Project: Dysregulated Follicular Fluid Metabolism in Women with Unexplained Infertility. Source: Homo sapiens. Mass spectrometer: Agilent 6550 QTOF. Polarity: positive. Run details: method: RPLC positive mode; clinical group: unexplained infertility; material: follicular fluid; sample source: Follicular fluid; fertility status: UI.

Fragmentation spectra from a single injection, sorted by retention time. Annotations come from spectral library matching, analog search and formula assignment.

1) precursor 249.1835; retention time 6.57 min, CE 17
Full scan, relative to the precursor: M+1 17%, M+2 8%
strong (>30%): 249.1829 [C16H25O2+ (precursor)] 193.1215 [C12H17O2+]
medium (5-30%): 232.0745 206.1772 167.0888 161.1292 161.0943 [C11H13O+] 159.1149 156.1362 152.0606 145.1012 [C11H13+] 143.0803 137.0590 [C8H9O2+] 133.0995 [C10H13+] 132.9713 119.0483 [C8H7O+] 105.0687 [C8H9+]
weak (<5%): 222.0901 194.1230 163.0576 147.0779 109.0999 [C8H13+]
Result: The ion is C16H25O2+. Confidence 0.95.

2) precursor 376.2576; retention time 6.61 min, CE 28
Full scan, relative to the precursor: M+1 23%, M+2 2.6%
strong (>30%): 376.2574 [C21H34N3O3+ (precursor)] 302.1850 [C17H24N3O2+] 292.1997 [C16H26N3O2+]
medium (5-30%): 293.1841 [C16H25N2O3+] 275.1739 [C16H23N2O2+] 218.1261 209.1273 [C11H17N2O2+]
weak (<5%): 343.2241 [C20H29N3O2+•] 331.2223 303.1872 295.2118 294.1877 276.1774 274.1898 [C16H24N3O+] 219.1109 [C12H15N2O2+] 208.1434 [C11H18N3O+] 187.1030 135.1165 [C10H15+] 126.0545 [C6H8NO2+] 125.0713 120.0949 109.1005 [C8H13+]
Result: The ion is C21H34N3O3+. Likely class: Benzene and substituted derivatives. Confidence 0.94.

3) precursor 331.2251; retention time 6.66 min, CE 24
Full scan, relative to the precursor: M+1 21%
strong (>30%): 109.0641 [C7H9O+]
medium (5-30%): 331.2249 [C21H31O3+ (precursor)] 295.2052 [C21H27O+] 253.1920 171.1154 [C13H15+] 145.1000 [C11H13+] 133.1000 [C10H13+] 123.0804 [C8H11O+]
weak (<5%): 313.2122 271.2030 [C19H27O+] 270.1931 257.1849 255.1717 [C18H23O+] 213.1617 [C16H21+] 187.1455 175.0155 173.1314 [C13H17+] 159.1160 [C12H15+] 149.0947 [C10H13O+] 143.0842 [C11H11+] 111.0796 105.0703
Result: [M+H]+ of C21H30O3. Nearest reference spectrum hydroxyprogesterone, CC(=O)C1(O)CCC2C3CCC4=CC(=O)CCC4(C)C3CCC21C; the fit is partial, so an isomer is as likely. Alternative with the same formula: 17alpha-hydroxyprogesterone (CC(=O)C1(O)CCC2C3CC=C4CC(=O)CCC4(C)C3CCC21C).

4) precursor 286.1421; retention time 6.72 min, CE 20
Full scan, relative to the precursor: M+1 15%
strong (>30%): 201.0535 [C12H9O3+]
medium (5-30%): 286.1413 [C17H20NO3+ (precursor)] 173.0594 [C11H9O2+] 171.0437 [C11H7O2+] 143.0483 [C10H7O+] 135.0432 [C8H7O2+] 115.0535 [C9H7+] 112.0747 [C6H10NO+]
weak (<5%): 218.1513 216.1369 202.0571 151.0967 144.0487 106.0870
Result: C17H19NO3, seen as [M+H]+. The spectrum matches Piperine, O=C(C=CC=Cc1ccc2c(c1)OCO2)N1CCCCC1 (MSI level 2).

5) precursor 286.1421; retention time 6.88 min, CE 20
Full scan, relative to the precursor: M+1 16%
strong (>30%): 201.0530 [C12H9O3+] 135.0435 [C8H7O2+]
medium (5-30%): 286.1412 [C17H20NO3+ (precursor)] 218.1517 202.0568 171.0437 [C11H7O2+] 143.0490 [C10H7O+] 115.0534 [C9H7+] 112.0743 [C6H10NO+] 106.0843
weak (<5%): 244.2666 227.1959 173.0574
Result: [M+H]+ of Piperine (C17H19NO3); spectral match. O=C(C=CC=Cc1ccc2c(c1)OCO2)N1CCCCC1

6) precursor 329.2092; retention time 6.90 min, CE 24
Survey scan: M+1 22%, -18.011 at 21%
strong (>30%): 109.0641 [C7H9O+]
medium (5-30%): 329.2087 [C21H29O3+ (precursor)] 269.1877 [C19H25O+] 251.1772 [C19H23+] 175.1445 173.1311 [C13H17+] 159.1164 [C12H15+] 145.1004 [C11H13+] 123.0795 [C8H11O+] 121.0633 [C8H9O+] 119.0838 107.0844 [C8H11+]
weak (<5%): 271.2041 [C19H27O+] 187.1453 177.1256 [C12H17O+] 171.1168 169.0994 157.1004 155.0681 137.0559 133.1000 [C10H13+] 110.0664
Result: The ion is C21H29O3+. Likely class: Steroids and steroid derivatives. Confidence 1.00.

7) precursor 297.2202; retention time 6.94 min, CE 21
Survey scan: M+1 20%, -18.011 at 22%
strong (>30%): 297.2188 [C21H29O+ (precursor)] 121.1010 [C9H13+]
medium (5-30%): 281.2247 279.2076 253.1914 239.1767 227.1804 225.1626 [C17H21+] 215.1397 199.1456 197.1311 [C15H17+] 187.1458 185.1323 [C14H17+] 171.1152 [C13H15+] 161.1308 [C12H17+] 159.1172 145.1001 [C11H13+] 143.0850 [C11H11+] 133.0646 [C9H9O+] 109.1008 [C8H13+] 107.0844 [C8H11+] 105.0694 [C8H9+]
Result: The ion is C21H29O+. Confidence 0.94.

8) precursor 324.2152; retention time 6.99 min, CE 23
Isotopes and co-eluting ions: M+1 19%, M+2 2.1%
strong (>30%): 149.0223 [C8H5O3+]
medium (5-30%): 195.0824 194.0640 167.0841 [C13H11+] 123.1135
weak (<5%): 309.0551 250.0965 234.0605 207.1383 205.0613 204.1220 152.0576 149.1288 122.0454
Result: The ion is C18H30NO4+. Likely class: Benzene and substituted derivatives. Confidence 0.95.

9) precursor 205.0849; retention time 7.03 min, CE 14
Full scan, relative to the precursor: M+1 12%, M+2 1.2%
strong (>30%): 149.0219 [C8H5O3+]
medium (5-30%): 150.0256 121.0282 [C7H5O2+]
weak (<5%): 188.1137 119.0843
Result: The ion is C12H13O3+. Confidence 0.99.

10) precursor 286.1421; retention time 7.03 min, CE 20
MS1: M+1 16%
strong (>30%): 201.0537 [C12H9O3+]
medium (5-30%): 286.1412 [C17H20NO3+ (precursor)] 173.0581 [C11H9O2+] 171.0424 [C11H7O2+] 143.0475 [C10H7O+] 135.0433 [C8H7O2+] 115.0526 [C9H7+] 112.0747 [C6H10NO+] 106.0843
weak (<5%): 218.1524 202.0575 173.0944 159.0423 [C10H7O2+] 136.0461 129.0655 117.0699 [C9H9+]
Result: [M+H]+, C17H19NO3, O=C(C=CC=Cc1ccc2c(c1)OCO2)N1CCCCC1, Piperine [level 2]

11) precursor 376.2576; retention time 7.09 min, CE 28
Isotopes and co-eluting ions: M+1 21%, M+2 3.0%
strong (>30%): 376.2569 [C21H34N3O3+ (precursor)] 302.1834 [C17H24N3O2+]
medium (5-30%): 358.2454 [C21H32N3O2+] 293.1835 [C16H25N2O3+] 292.2003 [C16H26N3O2+] 275.1727 [C16H23N2O2+] 219.1141 218.1272 [C12H16N3O+] 209.1263 [C11H17N2O2+] 208.1428 [C11H18N3O+] 135.1153 [C10H15+] 125.0935 122.1039 109.1001 [C8H13+] 107.0839 105.0683 [C8H9+]
weak (<5%): 317.2337 228.1092 210.1275 169.1217 [C10H17O2+] 136.1183 109.0633 [C7H9O+]
Result: Best ion formula, uncertain: C21H34N3O3+. Confidence 0.83.

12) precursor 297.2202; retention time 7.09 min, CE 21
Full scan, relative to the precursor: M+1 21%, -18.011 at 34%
strong (>30%): 297.2198 [C21H29O+ (precursor)] 239.1769 [C18H23+] 171.1157 [C13H15+] 145.0997 [C11H13+]
medium (5-30%): 279.2079 [C21H27+] 213.1605 199.1447 189.1271 [C13H17O+] 187.1449 175.1469 [C13H19+] 173.1307 [C13H17+] 159.1157 [C12H15+] 157.0990 155.0833 135.1155 [C10H15+] 133.0992 133.0645 [C9H9O+] 121.0993 119.0855 [C9H11+] 109.1003 [C8H13+] 107.0844 [C8H11+] 105.0688 [C8H9+]
Result: The ion is C21H29O+. Confidence 0.98.
